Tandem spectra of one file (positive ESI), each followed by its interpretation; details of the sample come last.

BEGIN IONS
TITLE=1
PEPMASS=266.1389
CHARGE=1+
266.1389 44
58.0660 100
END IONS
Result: The ion is C14H20NO4+. Confidence 0.99. Collision energy 27.5.
Peak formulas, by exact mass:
  58.0660 C3H8N+
  266.1389 C14H20NO4+ (precursor)

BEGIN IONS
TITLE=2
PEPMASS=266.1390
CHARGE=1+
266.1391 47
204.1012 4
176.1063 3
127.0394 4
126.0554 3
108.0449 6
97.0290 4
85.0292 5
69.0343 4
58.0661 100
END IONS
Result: The ion is C14H20NO4+. Confidence 0.99. Collision energy 27.5.
Peak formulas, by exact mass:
  58.0661 C3H8N+
  69.0343 C4H5O+
  85.0292 C4H5O2+
  108.0449 C6H6NO+
  266.1391 C14H20NO4+ (precursor)

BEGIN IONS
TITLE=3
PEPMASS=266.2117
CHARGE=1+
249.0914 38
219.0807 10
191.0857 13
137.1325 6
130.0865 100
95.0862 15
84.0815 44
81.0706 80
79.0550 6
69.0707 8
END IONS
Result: C16H28NO2+; most likely C16H27NO2 as [M+H]+. No structure assigned. Class: Carboxylic acids and derivatives. Confidence 0.90. Collision energy 27.5.
Peak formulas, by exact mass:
  69.0707 C5H9+
  79.0550 C6H7+
  81.0706 C6H9+
  84.0815 C5H10N+
  95.0862 C7H11+
  130.0865 C6H12NO2+
  137.1325 C10H17+
Possible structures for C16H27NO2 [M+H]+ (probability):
  CC(C)=CCCC(C)=CCOC(=O)CN1CCCC1 (in silico), p=8%
  CC(C)=CCCC(C)=CCN1CCCCC1C(=O)O (in silico), p=3%
  none of these, p=89%

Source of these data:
Source given for the study: Zanthoxylum armatum
Acquired on: Q Exactive
Study: Reference metabolome of Zanthoxylum armatum, several tissues, redundant spectra removed
